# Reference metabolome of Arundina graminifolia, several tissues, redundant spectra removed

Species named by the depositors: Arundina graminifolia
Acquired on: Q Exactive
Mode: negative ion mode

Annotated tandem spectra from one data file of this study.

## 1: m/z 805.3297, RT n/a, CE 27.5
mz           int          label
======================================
59.0138      0.36         C2H3O2-
61.9883      0.25
71.0138      0.21         C3H3O2-
89.0244      0.15         C3H5O3-
122.0613     0.22         C7H8NO-
134.0613     0.29         C8H8NO-
279.1140     0.28         C17H15N2O2-
773.3042     1.00         C40H45N4O12- (CH4O lost)
774.3088     0.23
805.3275     0.38         precursor
Result: Ion formula C41H49N4O13-; adduct and structure open. Class: Tetrapyrroles and derivatives. (p = 0.96)

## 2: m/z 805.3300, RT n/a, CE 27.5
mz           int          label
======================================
61.9883      0.35
122.0612     0.79         C7H8NO-
134.0613     0.22         C8H8NO-
152.0717     0.84         C8H10NO2-
279.1136     0.26
567.2598     0.15
611.2504     0.81         C33H39O11- (C8H10N4O2 lost)
625.2667     0.33
643.2776     1.00
644.2813     0.23
Result: Ion formula C41H49N4O13-; adduct and structure open. Class: Tetrapyrroles and derivatives. (p = 0.98)

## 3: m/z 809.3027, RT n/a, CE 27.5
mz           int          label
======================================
61.9883      0.10
122.0374     0.18         C7H6O2-•
149.0244     0.31         C8H5O3-
150.0323     1.00         C8H6O3-•
151.0402     0.17         C8H7O3-
165.0556     0.87         C9H9O3-
181.0506     0.08         C9H9O4-
195.0661     0.49         C10H11O4-
417.1552     0.09
565.2079     0.19         C31H33O10-
Result: Ion formula C42H49O16-; adduct and structure open. (p = 0.98)

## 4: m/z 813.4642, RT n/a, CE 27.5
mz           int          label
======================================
57.0345      0.08         C3H5O-
59.0138      0.12         C2H3O2-
60.9930      0.05         CHO3-
61.9883      0.16
71.0139      0.19         C3H3O2-
85.0295      0.11         C4H5O2-
88.9881      0.28         C2HO4-
101.0245     0.11         C4H5O3-
651.4099     0.05
813.4646     1.00         precursor
Result: Ion formula C42H69O15-; adduct and structure open. (p = 0.94)

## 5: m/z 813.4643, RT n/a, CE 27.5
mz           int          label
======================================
57.0345      0.11         C3H5O-
59.0137      0.17         C2H3O2-
61.9883      0.08
71.0138      0.24         C3H3O2-
85.0295      0.16         C4H5O2-
101.0244     0.15         C4H5O3-
113.0244     0.09         C5H5O3-
187.0403     0.09         C11H7O3-
651.4099     0.11
813.4637     1.00         precursor
Result: Ion formula C42H69O15-; adduct and structure open. (p = 0.97)

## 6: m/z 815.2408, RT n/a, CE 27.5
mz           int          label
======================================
61.9883      0.14
123.0089     0.14
132.0218     0.20
134.0373     0.24         C8H6O2-•
160.0166     0.91
175.0400     1.00         C10H7O3-
193.0506     0.18         C10H9O4-
337.0929     0.41         C16H17O8-
477.1401     0.56         C23H25O11-
815.2404     0.14         precursor
Result: Ion formula C39H43O19-; adduct and structure open. (p = 0.90)

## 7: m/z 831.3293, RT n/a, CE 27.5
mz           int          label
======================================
59.0138      0.30         C2H3O2-
71.0138      0.73         C3H3O2-
85.0295      0.36         C4H5O2-
101.0244     0.39         C4H5O3-
113.0245     0.32         C5H5O3-
124.0166     0.39         C6H4O3-•
161.0456     0.39         C6H9O5-
369.0823     0.36
461.2393     1.00         C22H37O10-
529.2288     0.29         C25H37O12-
Result: Ion formula C38H55O20-; adduct and structure open. (p = 0.96)

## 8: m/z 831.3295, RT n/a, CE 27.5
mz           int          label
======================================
61.9883      0.37
71.0138      0.72         C3H3O2-
85.0295      0.37         C4H5O2-
101.0244     0.40         C4H5O3-
113.0245     0.34         C5H5O3-
124.0166     0.38         C6H4O3-•
161.0456     0.41         C6H9O5-
369.0823     0.41
461.2391     1.00         C22H37O10-
529.2292     0.35         C25H37O12-
Result: Ion formula C38H55O20-; adduct and structure open. (p = 0.96)

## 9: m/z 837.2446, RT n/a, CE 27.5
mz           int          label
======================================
59.0138      0.35         C2H3O2-
61.9883      0.35
71.0138      0.24         C3H3O2-
115.0553     0.21         C9H7-
117.0710     0.58         C9H9-
143.0350     0.30         C6H7O4-
161.0608     1.00         C10H9O2-
187.0401     0.66         C11H7O3-
205.0505     0.70         C11H9O4-
469.1354     0.24         C21H25O12-
Result: Ion formula C38H45O21-; adduct and structure open. (p = 0.98)

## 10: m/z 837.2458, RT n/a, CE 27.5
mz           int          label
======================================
59.0139      0.19         C2H3O2-
61.9883      0.22
91.0555      0.17         C7H7-
115.0554     0.16         C9H7-
117.0711     0.54         C9H9-
143.0351     0.21         C6H7O4-
161.0609     1.00         C10H9O2-
187.0401     0.49         C11H7O3-
205.0507     0.69         C11H9O4-
469.1352     0.24         C21H25O12-
Result: Ion formula C38H45O21-; adduct and structure open. (p = 0.98)

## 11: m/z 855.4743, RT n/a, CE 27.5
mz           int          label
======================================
61.9883      0.13
71.0138      0.04
85.0295      0.02
101.0244     0.03
187.0401     0.02
633.4006     1.00         C36H57O9-
634.4041     0.20
675.4114     0.02
Result: Ion formula C44H71O16-; adduct and structure open. Class: Prenol lipids. (p = 0.98)

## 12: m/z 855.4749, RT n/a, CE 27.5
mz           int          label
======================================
61.9883      0.28
71.0138      0.07         C3H3O2-
88.9881      0.04         C2HO4-
101.0244     0.05         C4H5O3-
113.0247     0.03
115.0552     0.03
161.0606     0.03
187.0400     0.05         C11H7O3-
633.4006     1.00         C36H57O9-
634.4047     0.18
Result: Ion formula C44H71O16-; adduct and structure open. Class: Prenol lipids. (p = 0.98)

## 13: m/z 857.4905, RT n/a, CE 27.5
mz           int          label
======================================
61.9883      0.24
71.0138      0.66         C3H3O2-
73.0294      0.22         C3H5O2-
85.0295      0.35         C4H5O2-
101.0244     0.39         C4H5O3-
113.0245     0.26         C5H5O3-
161.0454     0.18         C6H9O5-
635.4164     0.61         C36H59O9-
797.4691     1.00         C42H69O14- (C2H4O2 lost)
798.4723     0.27
Result: Ion formula C44H73O16-; adduct and structure open. (p = 1.00)

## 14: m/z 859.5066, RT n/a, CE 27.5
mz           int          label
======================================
61.9883      0.24
71.0138      0.40         C3H3O2-
73.0294      0.14         C3H5O2-
85.0296      0.22         C4H5O2-
101.0245     0.26         C4H5O3-
113.0246     0.18         C5H5O3-
187.0401     0.20         C11H7O3-
491.1573     0.15
799.4854     1.00         C42H71O14- (C2H4O2 lost)
800.4890     0.27
Result: Ion formula C44H75O16-; adduct and structure open. Class: Steroids and steroid derivatives. (p = 0.99)

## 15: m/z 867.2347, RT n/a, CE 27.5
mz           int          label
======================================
93.0344      0.19         C6H5O-
119.0502     1.00         C8H7O-
125.0244     0.24         C6H5O3-
193.0141     0.19         C9H5O5-
313.0715     0.47
343.0828     0.23         C18H15O7-
567.1288     0.26
687.1713     0.33
747.1938     0.18         C38H35O16- (C4H8O4 lost)
867.2350     0.96         precursor
Result: Likely formula C42H44O20 ([M-H]-, ion C42H43O20-). (p = 0.97)

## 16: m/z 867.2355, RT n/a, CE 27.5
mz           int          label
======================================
119.0503     1.00         C8H7O-
125.0243     0.29         C6H5O3-
193.0146     0.22         C9H5O5-
313.0718     0.90         C17H13O6-
343.0822     0.50         C18H15O7-
433.1141     0.26         C21H21O10-
567.1296     0.27         C32H23O10-
687.1718     0.30         C36H31O14- (C6H12O6 lost)
747.1945     0.26         C38H35O16- (C4H8O4 lost)
867.2346     0.82         precursor
Result: Ion formula C42H43O20-; adduct and structure open. (p = 0.97)

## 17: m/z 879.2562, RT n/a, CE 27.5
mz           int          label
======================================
61.9883      0.44
115.0554     0.17         C9H7-
117.0711     0.52         C9H9-
161.0608     1.00         C10H9O2-
185.0457     0.09         C8H9O5-
187.0401     0.44         C11H7O3-
205.0506     0.65         C11H9O4-
223.0610     0.11         C11H11O5-
511.1457     0.15         C23H27O13-
717.2014     0.11
Result: Ion formula C40H47O22-; adduct and structure open. (p = 0.98)

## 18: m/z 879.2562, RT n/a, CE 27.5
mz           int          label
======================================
91.0553      0.14         C7H7-
115.0554     0.14         C9H7-
117.0711     0.52         C9H9-
161.0608     1.00         C10H9O2-
185.0455     0.10         C8H9O5-
187.0400     0.50         C11H7O3-
205.0505     0.68         C11H9O4-
223.0611     0.13         C11H11O5-
511.1454     0.17
717.2036     0.12         C34H37O17- (C6H10O5 lost)
Result: Likely formula C40H48O22 ([M-H]-, ion C40H47O22-). (p = 0.97)

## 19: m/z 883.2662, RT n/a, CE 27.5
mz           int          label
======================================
61.9883      0.10
91.0553      0.08         C7H7-
115.0554     0.50         C9H7-
117.0710     0.09         C9H9-
123.0452     0.23         C7H7O2-
161.0606     0.21         C10H9O2-
163.0400     0.23         C9H7O3-
187.0400     1.00         C11H7O3-
473.1454     0.15         C24H25O10-
491.1559     0.23         C24H27O11-
Result: Ion formula C43H47O20-; adduct and structure open. Class: Organooxygen compounds. (p = 0.99)

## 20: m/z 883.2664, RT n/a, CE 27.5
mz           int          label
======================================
91.0554      0.08         C7H7-
115.0554     0.51         C9H7-
117.0711     0.10         C9H9-
123.0453     0.22         C7H7O2-
161.0607     0.20         C10H9O2-
163.0401     0.26         C9H7O3-
187.0400     1.00         C11H7O3-
205.0503     0.08         C11H9O4-
473.1453     0.15         C24H25O10-
491.1560     0.19         C24H27O11-
Result: Likely formula C43H48O20 ([M-H]-, ion C43H47O20-). Class: Organooxygen compounds. (p = 0.98)

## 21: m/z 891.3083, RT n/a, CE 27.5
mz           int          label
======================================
61.9883      0.98
134.0375     0.37         C8H6O2-•
136.0166     0.67         C7H4O3-•
150.0323     0.58         C8H6O3-•
151.0401     0.61         C8H7O3-
160.0167     0.80
165.0558     0.42         C9H9O3-
175.0399     1.00         C10H7O3-
337.0930     0.82         C16H17O8-
695.2341     0.84         C36H39O14- (C10H12O4 lost)
Result: Ion formula C46H51O18-; adduct and structure open. Class: Lignan glycosides. (p = 0.99)

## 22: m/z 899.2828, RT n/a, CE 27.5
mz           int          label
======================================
71.0138      0.18         C3H3O2-
101.0244     0.12         C4H5O3-
113.0245     0.12         C5H5O3-
115.0553     0.80         C9H7-
117.0710     0.09         C9H9-
161.0455     0.10         C6H9O5-
161.0607     0.11         C10H9O2-
187.0400     1.00         C11H7O3-
323.0981     0.43
635.1973     0.21
Result: Likely formula C40H52O23 ([M-H]-, ion C40H51O23-). Class: Organooxygen compounds. (p = 0.97)

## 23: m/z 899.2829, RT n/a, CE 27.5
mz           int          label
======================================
71.0138      0.48         C3H3O2-
85.0295      0.41         C4H5O2-
101.0245     0.29         C4H5O3-
113.0245     0.38         C5H5O3-
115.0554     0.56         C9H7-
117.0710     0.27         C9H9-
161.0609     0.46         C10H9O2-
187.0401     0.74         C11H7O3-
323.0983     1.00         C12H19O10-
899.2812     0.23         precursor
Result: Likely formula C40H52O23 ([M-H]-, ion C40H51O23-). Class: Organooxygen compounds. (p = 0.97)

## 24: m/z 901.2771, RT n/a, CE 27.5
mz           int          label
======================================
71.0138      0.28         C3H3O2-
101.0244     0.32         C4H5O3-
113.0245     0.44         C5H5O3-
115.0554     0.59         C9H7-
117.0710     0.33         C9H9-
161.0607     0.80         C10H9O2-
187.0400     1.00         C11H7O3-
205.0506     0.23         C11H9O4-
473.1453     0.21         C24H25O10-
695.2177     0.36
Result: Ion formula C43H49O21-; adduct and structure open. (p = 0.98)

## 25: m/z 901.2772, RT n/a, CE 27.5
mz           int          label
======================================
71.0138      0.29         C3H3O2-
101.0244     0.31         C4H5O3-
113.0245     0.48         C5H5O3-
115.0554     0.52         C9H7-
117.0710     0.27         C9H9-
161.0608     0.80         C10H9O2-
187.0400     1.00         C11H7O3-
427.1242     0.25
473.1449     0.23
695.2189     0.51         C32H39O17-
Result: Ion formula C43H49O21-; adduct and structure open. (p = 0.98)

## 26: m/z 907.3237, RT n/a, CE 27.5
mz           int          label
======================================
71.0138      1.00         C3H3O2-
89.0244      0.85         C3H5O3-
101.0244     0.47         C4H5O3-
113.0244     0.36         C5H5O3-
150.0322     0.81         C8H6O3-•
165.0556     0.80         C9H9O3-
195.0661     0.60         C10H11O4-
517.1870     0.37         C30H29O8-
531.1866     0.55
727.2609     0.51         C37H43O15- (C6H12O6 lost)
Result: Likely formula C43H56O21 ([M-H]-, ion C43H55O21-). (p = 0.99)

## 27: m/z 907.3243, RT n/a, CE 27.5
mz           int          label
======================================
71.0139      1.00         C3H3O2-
89.0245      0.90         C3H5O3-
101.0245     0.46         C4H5O3-
113.0245     0.36         C5H5O3-
119.0351     0.37         C4H7O4-
150.0323     0.77         C8H6O3-•
165.0558     0.75         C9H9O3-
195.0663     0.57         C10H11O4-
531.1873     0.53         C27H31O11-
727.2628     0.47         C37H43O15- (C6H12O6 lost)
Result: Likely formula C43H56O21 ([M-H]-, ion C43H55O21-). (p = 0.98)

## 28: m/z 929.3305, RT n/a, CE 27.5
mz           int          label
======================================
71.0139      0.11         C3H3O2-
101.0245     0.10         C4H5O3-
113.0245     0.13
123.0453     0.20         C7H7O2-
127.0766     0.29         C7H11O2-
138.0324     0.08
153.0558     1.00         C8H9O3-
171.0664     0.17         C8H11O4-
439.1608     0.61         C21H27O10-
661.2349     0.45         C29H41O17-
Result: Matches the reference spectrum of Gymnoside III. Formula C42H58O23, ion [M-H]-, structure CC(=O)OCC1OC(OC(CC(=O)OCc2ccc(OC3OC(CO)C(O)C(O)C3O)cc2)(CC(C)C)C(=O)OCc2ccc(OC3OC(CO)C(O)C(O)C3O)cc2)C(O)C(O)C1O. Isomers are not excluded. Class: Organic oxygen compounds / Organooxygen compounds.

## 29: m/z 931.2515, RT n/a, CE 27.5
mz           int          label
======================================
151.0038     0.04
227.0351     0.10         C13H7O4-
255.0297     0.25
283.0248     0.16
284.0324     0.24         C15H8O6-•
285.0403     1.00         C15H9O6-
286.0439     0.06
593.1509     0.31         C27H29O15-
623.1406     0.33         C31H27O14-
624.1429     0.05
Result: Likely formula C43H48O23 ([M-H]-, ion C43H47O23-). Class: Flavonoids. (p = 0.98)

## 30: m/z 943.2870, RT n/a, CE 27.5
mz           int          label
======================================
71.0138      0.27         C3H3O2-
85.0295      0.32         C4H5O2-
113.0245     0.30         C5H5O3-
115.0554     0.48         C9H7-
117.0711     0.30         C9H9-
143.0350     0.42         C6H7O4-
161.0607     1.00         C10H9O2-
187.0400     0.78         C11H7O3-
323.1134     0.23
737.2296     0.38         C34H41O18-
Result: Likely formula C45H52O22 ([M-H]-, ion C45H51O22-). (p = 0.99)

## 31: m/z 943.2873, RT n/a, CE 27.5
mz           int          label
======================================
71.0138      0.30         C3H3O2-
85.0295      0.31         C4H5O2-
113.0245     0.31         C5H5O3-
115.0554     0.44         C9H7-
117.0711     0.33         C9H9-
143.0350     0.39         C6H7O4-
161.0608     1.00         C10H9O2-
187.0400     0.77         C11H7O3-
323.1135     0.24         C16H19O7-
737.2299     0.40         C34H41O18-
Result: Likely formula C45H52O22 ([M-H]-, ion C45H51O22-). (p = 0.99)

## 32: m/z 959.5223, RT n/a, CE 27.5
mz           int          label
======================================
71.0138      0.19         C3H3O2-
73.0295      0.05         C3H5O2-
83.0140      0.04
85.0295      0.11         C4H5O2-
89.0244      0.06         C3H5O3-
101.0244     0.14         C4H5O3-
113.0245     0.10         C5H5O3-
797.4692     1.00         C42H69O14- (C6H10O5 lost)
798.4733     0.19
959.5151     0.04         precursor
Result: Likely formula C48H80O19 ([M-H]-, ion C48H79O19-). (p = 0.93)

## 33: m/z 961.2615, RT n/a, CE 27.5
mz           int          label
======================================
227.0347     0.15         C13H7O4-
255.0298     0.36
283.0248     0.22
284.0324     0.33         C15H8O6-•
285.0403     1.00         C15H9O6-
286.0435     0.05
593.1508     0.53
594.1547     0.06
653.1506     0.26
961.2634     0.06         precursor
Result: Likely formula C44H50O24 ([M-H]-, ion C44H49O24-). Class: Flavonoids. (p = 0.96)

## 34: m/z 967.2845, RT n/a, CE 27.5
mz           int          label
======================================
115.0554     0.63         C9H7-
117.0712     0.10         C9H9-
123.0453     0.22         C7H7O2-
143.0502     0.05         C10H7O-
161.0608     0.23         C10H9O2-
163.0400     0.11         C9H7O3-
187.0401     1.00         C11H7O3-
205.0508     0.09         C11H9O4-
473.1458     0.20         C24H25O10-
491.1562     0.16         C24H27O11-
Result: Ion formula C47H51O22-; adduct and structure open. (p = 0.94)

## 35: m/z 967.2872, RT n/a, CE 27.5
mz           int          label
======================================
91.0553      0.07         C7H7-
115.0554     0.61         C9H7-
117.0710     0.10         C9H9-
123.0452     0.20         C7H7O2-
161.0607     0.22         C10H9O2-
163.0400     0.10         C9H7O3-
187.0400     1.00         C11H7O3-
205.0505     0.09         C11H9O4-
473.1449     0.20
491.1556     0.15         C24H27O11-
Result: Ion formula C47H51O22-; adduct and structure open. (p = 0.94)

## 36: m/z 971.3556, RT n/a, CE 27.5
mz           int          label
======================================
122.0374     0.17         C7H6O2-•
149.0244     0.33         C8H5O3-
150.0322     1.00         C8H6O3-•
151.0401     0.13         C8H7O3-
165.0557     0.82         C9H9O3-
195.0662     0.34         C10H11O4-
565.2074     0.18
713.2604     0.12         C40H41O12-
761.2808     0.13
809.3028     0.15         C42H49O16- (C6H10O5 lost)
Result: Likely formula C48H60O21 ([M-H]-, ion C48H59O21-). Class: Lignan glycosides. (p = 0.98)

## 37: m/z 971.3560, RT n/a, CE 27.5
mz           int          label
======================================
122.0375     0.16         C7H6O2-•
149.0245     0.25         C8H5O3-
150.0323     1.00         C8H6O3-•
151.0402     0.09         C8H7O3-
165.0557     0.90         C9H9O3-
180.0428     0.09
195.0662     0.60         C10H11O4-
565.2078     0.14         C31H33O10-
613.2297     0.09         C32H37O12-
809.3011     0.12
Result: Likely formula C48H60O21 ([M-H]-, ion C48H59O21-). Class: Lignan glycosides. (p = 0.97)

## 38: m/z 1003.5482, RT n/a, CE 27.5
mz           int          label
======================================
71.0138      0.24
73.0295      0.07
83.0138      0.05
85.0295      0.13         C4H5O2-
89.0245      0.05         C3H5O3-
101.0245     0.17         C4H5O3-
113.0245     0.11         C5H5O3-
781.4756     0.05         C42H69O13-
943.5268     1.00         C48H79O18- (C2H4O2 lost)
944.5270     0.16
Result: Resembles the [M+CH3COO]- spectrum of 26-(Hexopyranosyloxy)-1,21-dihydroxy-9,19-cyclolanost-24-en-3-yl hexopyranoside (CC(=CCCC(CO)C1CCC2(C)C3CCC4C(C)(C)C(OC5OC(CO)C(O)C(O)C5O)CC(O)C45CC35CCC12C)COC1OC(CO)C(O)C(O)C1O, m/z 857.4904); the precursor differs by +C6H10O4. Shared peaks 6, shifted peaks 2. So [M+CH3COO]- of C48H80O18. The formula is firmer than the structure.
